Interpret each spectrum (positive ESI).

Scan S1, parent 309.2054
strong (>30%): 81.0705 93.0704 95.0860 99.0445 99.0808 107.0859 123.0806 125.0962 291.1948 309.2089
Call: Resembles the [M+H-H2O]+ spectrum of FA 18:3;O2 (m/z 293.2111); the precursor differs by +O. Ion formula C18H29O4+. The scaffold is a hypothesis. Retention 4.4 min.
Fragment ions: 309.2089 = precursor; 291.1948 = C18H27O3+ (H2O lost); 125.0962 = C8H13O+; 123.0806 = C8H11O+; 107.0859 = C8H11+; 99.0808 = C6H11O+; 99.0445 = C5H7O2+; 95.0860 = C7H11+; 93.0704 = C7H9+; 81.0705 = C6H9+

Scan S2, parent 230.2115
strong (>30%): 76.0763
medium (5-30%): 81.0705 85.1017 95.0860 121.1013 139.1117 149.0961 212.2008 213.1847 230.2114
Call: C13H28NO2+; most likely C13H27NO2 as [M+H]+. No structure assigned. Class: Fatty Acyls. Retention 4.4 min.
Fragment ions: 230.2114 = precursor; 213.1847 = C13H25O2+ (NH3 lost); 212.2008 = C13H26NO+ (H2O lost); 121.1013 = C9H13+; 95.0860 = C7H11+; 85.1017 = C6H13+; 81.0705 = C6H9+; 76.0763 = C3H10NO+
Chance of each structure for C13H27NO2 [M+H]+: N-(2-hydroxypropyl)decanamide, CCCCCCCCCC(=O)NCC(C)O (0.38); something else (0.62)

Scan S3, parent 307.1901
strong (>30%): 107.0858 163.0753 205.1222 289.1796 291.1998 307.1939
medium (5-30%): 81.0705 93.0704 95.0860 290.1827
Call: Unknown. Retention 4.4 min.

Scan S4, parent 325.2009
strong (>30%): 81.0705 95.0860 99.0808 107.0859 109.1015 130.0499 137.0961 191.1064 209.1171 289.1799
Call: No annotation. Retention 4.5 min.

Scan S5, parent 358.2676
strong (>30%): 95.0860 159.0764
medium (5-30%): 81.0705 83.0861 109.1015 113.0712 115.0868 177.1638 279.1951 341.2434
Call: C18H35N3O4, [M+H]+: Citrulline-C12:0 or an isomer (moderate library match). CCCCCCCCCCCC(=O)NC(CCCNC(N)=O)C(=O)O The spectrum does not place double bonds or branches. Retention 4.5 min.
Fragment ions: 341.2434 = C18H33N2O4+ (NH3 lost); 159.0764 = C6H11N2O3+; 115.0868 = C5H11N2O+; 113.0712 = C5H9N2O+; 109.1015 = C8H13+; 95.0860 = C7H11+; 83.0861 = C6H11+; 81.0705 = C6H9+

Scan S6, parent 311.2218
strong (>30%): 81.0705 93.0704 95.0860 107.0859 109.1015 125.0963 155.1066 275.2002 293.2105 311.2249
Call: Unknown. Retention 4.6 min.

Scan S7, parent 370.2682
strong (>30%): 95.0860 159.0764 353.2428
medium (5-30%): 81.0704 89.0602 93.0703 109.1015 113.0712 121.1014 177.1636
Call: The ion is C19H36N3O4+. Retention 4.6 min.
Fragment ions: 353.2428 = C19H33N2O4+ (NH3 lost); 177.1636 = C13H21+; 159.0764 = C6H11N2O3+; 121.1014 = C9H13+; 113.0712 = C5H9N2O+; 109.1015 = C8H13+; 95.0860 = C7H11+; 93.0703 = C7H9+; 81.0704 = C6H9+

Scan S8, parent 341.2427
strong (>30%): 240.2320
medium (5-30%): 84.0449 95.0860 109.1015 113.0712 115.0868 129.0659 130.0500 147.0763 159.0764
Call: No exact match. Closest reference: FA 15:1 amide of glutamine ([M+H]+ 369.2748), shifted by -28.0313 (-C2H4). Formula C18H32N2O4, [M+H]+. Most simply C2H4 fewer (chain two carbons shorter), position undetermined. The link is tentative. Retention 4.6 min.
Fragment ions: 240.2320 = C15H30NO+; 159.0764 = C6H11N2O3+; 147.0763 = C5H11N2O3+; 130.0500 = C5H8NO3+; 129.0659 = C5H9N2O2+; 115.0868 = C5H11N2O+; 113.0712 = C5H9N2O+; 109.1015 = C8H13+; 95.0860 = C7H11+; 84.0449 = C4H6NO+

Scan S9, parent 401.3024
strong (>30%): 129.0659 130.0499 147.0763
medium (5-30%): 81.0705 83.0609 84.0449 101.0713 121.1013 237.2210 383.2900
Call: C21H41N2O5+; most likely C21H40N2O5 as [M+H]+. No structure assigned. Class: Carboxylic acids and derivatives. Retention 4.7 min.
Fragment ions: 383.2900 = C21H39N2O4+ (H2O lost); 237.2210 = C16H29O+; 147.0763 = C5H11N2O3+; 130.0499 = C5H8NO3+; 129.0659 = C5H9N2O2+; 121.1013 = C9H13+; 101.0713 = C4H9N2O+; 84.0449 = C4H6NO+; 83.0609 = C4H7N2+; 81.0705 = C6H9+
Chance of each structure for C21H40N2O5 [M+H]+: CCCCCCCCC(O)CCCCCCC(=O)NC(CCC(N)=O)C(=O)O (in silico) (0.09); 3-hydroxyhexadecanoyl glutamine, CCCCCCCCCCCCCC(O)CC(=O)NC(CCC(N)=O)C(=O)O (in silico) (0.07); NC(=O)CCC(NC(=O)CCCCCCCCCCCCCCCO)C(=O)O (in silico) (0.05); something else (0.79)

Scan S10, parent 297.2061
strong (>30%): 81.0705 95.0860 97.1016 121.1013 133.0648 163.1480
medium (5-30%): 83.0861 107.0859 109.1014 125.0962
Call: The ion is C17H29O4+. Retention 4.7 min.
Fragment ions: 163.1480 = C12H19+; 133.0648 = C9H9O+; 125.0962 = C8H13O+; 121.1013 = C9H13+; 109.1014 = C8H13+; 107.0859 = C8H11+; 97.1016 = C7H13+; 95.0860 = C7H11+; 83.0861 = C6H11+; 81.0705 = C6H9+

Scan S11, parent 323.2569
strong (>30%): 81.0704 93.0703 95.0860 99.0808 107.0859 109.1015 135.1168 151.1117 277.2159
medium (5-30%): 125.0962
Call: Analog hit: FA 18:2 ethyl ester | [M+H]+ | delta +13.9793 | +O -H2. Likely C20H34O3, observed as [M+H]+. The formula is firmer than the structure. Retention 4.7 min.
Fragment ions: 277.2159 = C18H29O2+ (C2H6O lost); 151.1117 = C10H15O+; 135.1168 = C10H15+; 125.0962 = C8H13O+; 109.1015 = C8H13+; 107.0859 = C8H11+; 99.0808 = C6H11O+; 95.0860 = C7H11+; 93.0703 = C7H9+; 81.0704 = C6H9+

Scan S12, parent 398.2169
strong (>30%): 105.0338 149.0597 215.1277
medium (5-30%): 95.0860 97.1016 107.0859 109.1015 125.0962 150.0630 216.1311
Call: C20H32NO7+; most likely C20H28O7 as [M+NH4]+. No structure assigned. Class: Benzene and substituted derivatives. Retention 4.8 min.
Fragment ions: 215.1277 = C11H19O4+; 149.0597 = C9H9O2+; 125.0962 = C8H13O+; 109.1015 = C8H13+; 107.0859 = C8H11+; 105.0338 = C7H5O+; 97.1016 = C7H13+; 95.0860 = C7H11+
Chance of each structure for C20H28O7 [M+NH4]+: O=C(O)CCCCCCCC(=O)OCCOCCOC(=O)c1ccccc1 (in silico) (0.20); something else (0.80)

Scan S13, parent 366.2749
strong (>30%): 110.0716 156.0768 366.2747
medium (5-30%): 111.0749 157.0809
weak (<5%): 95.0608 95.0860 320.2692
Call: C20H36N3O3+; most likely C20H35N3O3 as [M+H]+. No structure assigned. Class: Carboxylic acids and derivatives. Retention 4.8 min.
Fragment ions: 366.2747 = precursor; 320.2692 = C19H34N3O+ (CH2O2 lost); 156.0768 = C6H10N3O2+; 110.0716 = C5H8N3+
Chance of each structure for C20H35N3O3 [M+H]+: C14:0 N-Acyl Histidine, CCCCCCCCCCCCCC(=O)NC(Cc1cnc[nH]1)C(=O)O (0.14); something else (0.86)

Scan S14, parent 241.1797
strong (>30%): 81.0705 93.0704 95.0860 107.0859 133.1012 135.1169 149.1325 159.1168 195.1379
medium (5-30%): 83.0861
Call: The ion is C14H25O3+. Retention 4.8 min.
Fragment ions: 195.1379 = C12H19O2+ (C2H6O lost); 159.1168 = C12H15+ (C2H10O3 lost); 149.1325 = C11H17+ (C3H8O3 lost); 135.1169 = C10H15+; 107.0859 = C8H11+; 95.0860 = C7H11+; 93.0704 = C7H9+; 83.0861 = C6H11+; 81.0705 = C6H9+

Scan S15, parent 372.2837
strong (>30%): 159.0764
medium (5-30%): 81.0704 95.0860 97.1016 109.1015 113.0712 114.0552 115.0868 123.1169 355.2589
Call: Tentative composition C19H38N3O4+. Class: Carboxylic acids and derivatives. Retention 4.8 min.
Fragment ions: 355.2589 = C19H35N2O4+ (NH3 lost); 159.0764 = C6H11N2O3+; 123.1169 = C9H15+; 115.0868 = C5H11N2O+; 114.0552 = C5H8NO2+; 113.0712 = C5H9N2O+; 109.1015 = C8H13+; 97.1016 = C7H13+; 95.0860 = C7H11+; 81.0704 = C6H9+

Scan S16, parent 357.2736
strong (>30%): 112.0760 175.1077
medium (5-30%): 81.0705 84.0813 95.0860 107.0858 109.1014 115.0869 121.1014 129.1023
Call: Best formula C19H36N2O4 as [M+H]+; not identified further. Retention 4.8 min.
Fragment ions: 175.1077 = C7H15N2O3+; 129.1023 = C6H13N2O+; 121.1014 = C9H13+; 115.0869 = C5H11N2O+; 112.0760 = C6H10NO+; 109.1014 = C8H13+; 107.0858 = C8H11+; 95.0860 = C7H11+; 84.0813 = C5H10N+; 81.0705 = C6H9+

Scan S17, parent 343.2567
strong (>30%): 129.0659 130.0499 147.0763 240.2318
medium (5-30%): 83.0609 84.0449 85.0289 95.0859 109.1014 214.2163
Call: C18H35N2O4+; most likely C18H34N2O4 as [M+H]+. No structure assigned. Retention 4.8 min.
Fragment ions: 240.2318 = C15H30NO+; 214.2163 = C13H28NO+; 147.0763 = C5H11N2O3+; 130.0499 = C5H8NO3+; 129.0659 = C5H9N2O2+; 109.1014 = C8H13+; 95.0859 = C7H11+; 85.0289 = C4H5O2+; 84.0449 = C4H6NO+; 83.0609 = C4H7N2+

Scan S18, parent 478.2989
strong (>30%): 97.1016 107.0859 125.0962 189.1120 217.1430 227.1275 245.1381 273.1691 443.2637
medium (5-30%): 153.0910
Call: C23H44NO9+; most likely C23H40O9 as [M+NH4]+. No structure assigned. Class: Glycerolipids. Retention 4.8 min.
Fragment ions: 443.2637 = C23H39O8+ (H2O + NH3 lost); 273.1691 = C14H25O5+; 245.1381 = C12H21O5+; 227.1275 = C12H19O4+; 217.1430 = C11H21O4+; 189.1120 = C9H17O4+; 153.0910 = C9H13O2+; 125.0962 = C8H13O+; 107.0859 = C8H11+; 97.1016 = C7H13+
Chance of each structure for C23H40O9 [M+NH4]+: CCOC(=O)CCCCCCCC(=O)OCC(O)COC(=O)CCCCCCCC(=O)O (in silico) (0.08); CCOC(=O)CCCCCCCC(=O)OCC(CO)OC(=O)CCCCCCCC(=O)O (in silico) (0.06); CCOC(=O)CCCCCCCC(=O)OC(CO)COC(=O)CCCCCCCC(=O)O (in silico) (0.03); something else (0.83)

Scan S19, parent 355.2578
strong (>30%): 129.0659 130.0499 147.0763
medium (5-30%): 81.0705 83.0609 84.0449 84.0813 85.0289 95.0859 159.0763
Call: C19H35N2O4+; most likely C19H34N2O4 as [M+H]+. No structure assigned. Class: Carboxylic acids and derivatives. Retention 4.9 min.
Fragment ions: 159.0763 = C6H11N2O3+; 147.0763 = C5H11N2O3+; 130.0499 = C5H8NO3+; 129.0659 = C5H9N2O2+; 95.0859 = C7H11+; 85.0289 = C4H5O2+; 84.0813 = C5H10N+; 84.0449 = C4H6NO+; 83.0609 = C4H7N2+; 81.0705 = C6H9+

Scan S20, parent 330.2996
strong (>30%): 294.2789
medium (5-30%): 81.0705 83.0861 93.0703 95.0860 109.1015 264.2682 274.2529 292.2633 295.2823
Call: C19H40NO3+; most likely C19H39NO3 as [M+H]+. No structure assigned. Retention 4.9 min.
Fragment ions: 294.2789 = C19H36NO+ (2 H2O lost); 264.2682 = C18H34N+ (CH6O3 lost); 109.1015 = C8H13+; 95.0860 = C7H11+; 93.0703 = C7H9+; 83.0861 = C6H11+; 81.0705 = C6H9+
Chance of each structure for C19H39NO3 [M+H]+: Penaresidin A, CCC(C)C(O)CCCCCCCCCCC1NC(CO)C1O (0.05); CCC(C)CC(O)CCCCCCCCCC1NC(CO)C1O (0.03); something else (0.92)

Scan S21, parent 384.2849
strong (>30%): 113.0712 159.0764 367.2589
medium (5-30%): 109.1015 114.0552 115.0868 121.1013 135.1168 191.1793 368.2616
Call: C20H37N3O4, seen as [M+H]+: FA 14:1 amide of citrulline. Class: N-acyl amide. Retention 4.9 min.
Fragment ions: 367.2589 = C20H35N2O4+ (NH3 lost); 191.1793 = C14H23+; 159.0764 = C6H11N2O3+; 135.1168 = C10H15+; 121.1013 = C9H13+; 115.0868 = C5H11N2O+; 114.0552 = C5H8NO2+; 113.0712 = C5H9N2O+; 109.1015 = C8H13+

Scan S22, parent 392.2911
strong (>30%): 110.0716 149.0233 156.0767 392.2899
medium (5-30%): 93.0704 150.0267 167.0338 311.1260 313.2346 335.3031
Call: Tentative composition C22H38N3O3+. Retention 4.9 min.
Fragment ions: 392.2899 = precursor; 156.0767 = C6H10N3O2+; 149.0233 = C8H5O3+; 110.0716 = C5H8N3+; 93.0704 = C7H9+

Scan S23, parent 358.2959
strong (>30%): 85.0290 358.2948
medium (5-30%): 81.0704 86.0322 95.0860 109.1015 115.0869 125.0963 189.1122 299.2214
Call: acylcarnitine; CAR 13:0; C20H39NO4; [M+H]+. Retention 4.9 min.
Fragment ions: 358.2948 = precursor; 299.2214 = C17H31O4+ (C3H9N lost); 189.1122 = C9H17O4+; 125.0963 = C8H13O+; 109.1015 = C8H13+; 95.0860 = C7H11+; 85.0290 = C4H5O2+; 81.0704 = C6H9+

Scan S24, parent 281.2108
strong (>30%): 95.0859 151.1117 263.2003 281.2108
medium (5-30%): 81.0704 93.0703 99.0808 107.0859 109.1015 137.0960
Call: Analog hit: FA 18:3;O2 | [M+H-H2O]+ | delta -12.0000 | -C. Ion formula C17H29O3+. The formula is firmer than the structure. Retention 4.9 min.
Fragment ions: 281.2108 = precursor; 263.2003 = C17H27O2+ (H2O lost); 151.1117 = C10H15O+; 137.0960 = C9H13O+; 109.1015 = C8H13+; 107.0859 = C8H11+; 99.0808 = C6H11O+; 95.0859 = C7H11+; 93.0703 = C7H9+; 81.0704 = C6H9+

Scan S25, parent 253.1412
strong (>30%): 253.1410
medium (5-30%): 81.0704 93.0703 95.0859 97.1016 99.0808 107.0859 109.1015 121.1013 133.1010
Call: C12H22NaO4+; most likely C12H22O4 as [M+Na]+. No structure assigned. Class: Fatty Acyls. Another ion of the same compound would help confirm this. Retention 5.0 min.
Fragment ions: 253.1410 = precursor; 133.1010 = C10H13+; 121.1013 = C9H13+; 109.1015 = C8H13+; 107.0859 = C8H11+; 99.0808 = C6H11O+; 97.1016 = C7H13+; 95.0859 = C7H11+; 93.0703 = C7H9+; 81.0704 = C6H9+

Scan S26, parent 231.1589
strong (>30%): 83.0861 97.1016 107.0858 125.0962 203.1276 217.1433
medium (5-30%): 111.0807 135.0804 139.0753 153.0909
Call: C12H23O4+; most likely C12H22O4 as [M+H]+. No structure assigned. Class: Fatty Acyls. Retention 5.0 min.
Fragment ions: 217.1433 = C11H21O4+ (CH2 lost); 203.1276 = C10H19O4+ (C2H4 lost); 153.0909 = C9H13O2+ (C3H10O2 lost); 135.0804 = C9H11O+ (C3H12O3 lost); 125.0962 = C8H13O+; 111.0807 = C7H11O+; 107.0858 = C8H11+; 97.1016 = C7H13+; 83.0861 = C6H11+

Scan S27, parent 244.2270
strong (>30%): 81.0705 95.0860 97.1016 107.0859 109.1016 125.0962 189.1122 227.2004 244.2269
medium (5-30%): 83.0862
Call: The ion is C14H30NO2+. Retention 5.0 min.
Fragment ions: 244.2269 = precursor; 227.2004 = C14H27O2+ (NH3 lost); 125.0962 = C8H13O+; 109.1016 = C8H13+; 107.0859 = C8H11+; 97.1016 = C7H13+; 95.0860 = C7H11+; 83.0862 = C6H11+; 81.0705 = C6H9+

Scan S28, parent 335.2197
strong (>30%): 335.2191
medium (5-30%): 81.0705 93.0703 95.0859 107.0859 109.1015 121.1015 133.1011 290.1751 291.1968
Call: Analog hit: FA 18:3;O2 | [M+H-H2O]+ | delta +42.0106 | +C2H2O. Ion formula C20H31O4+. The formula is firmer than the structure. Retention 5.0 min.
Fragment ions: 335.2191 = precursor; 133.1011 = C10H13+; 121.1015 = C9H13+; 109.1015 = C8H13+; 107.0859 = C8H11+; 95.0859 = C7H11+; 93.0703 = C7H9+; 81.0705 = C6H9+

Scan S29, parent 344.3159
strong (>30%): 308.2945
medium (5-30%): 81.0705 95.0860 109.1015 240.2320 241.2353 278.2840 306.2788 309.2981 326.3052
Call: C20H42NO3+; most likely C20H41NO3 as [M+H]+. No structure assigned. Retention 5.0 min.
Fragment ions: 326.3052 = C20H40NO2+ (H2O lost); 308.2945 = C20H38NO+ (2 H2O lost); 278.2840 = C19H36N+ (CH6O3 lost); 240.2320 = C15H30NO+; 109.1015 = C8H13+; 95.0860 = C7H11+; 81.0705 = C6H9+

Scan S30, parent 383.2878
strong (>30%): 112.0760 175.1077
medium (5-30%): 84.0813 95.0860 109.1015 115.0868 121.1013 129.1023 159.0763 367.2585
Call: C21H39N2O4+; most likely C21H38N2O4 as [M+H]+. No structure assigned. Class: Carboxylic acids and derivatives. Retention 5.0 min.
Fragment ions: 367.2585 = C20H35N2O4+ (CH4 lost); 175.1077 = C7H15N2O3+; 159.0763 = C6H11N2O3+; 129.1023 = C6H13N2O+; 121.1013 = C9H13+; 115.0868 = C5H11N2O+; 112.0760 = C6H10NO+; 109.1015 = C8H13+; 95.0860 = C7H11+; 84.0813 = C5H10N+

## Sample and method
Listed for the study as a whole: Homo sapiens, environmental samples
MS platform: Orbitrap (Q-Exactive)
Study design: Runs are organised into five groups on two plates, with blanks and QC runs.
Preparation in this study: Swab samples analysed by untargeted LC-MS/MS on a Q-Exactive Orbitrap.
Sample: material: swab
Repository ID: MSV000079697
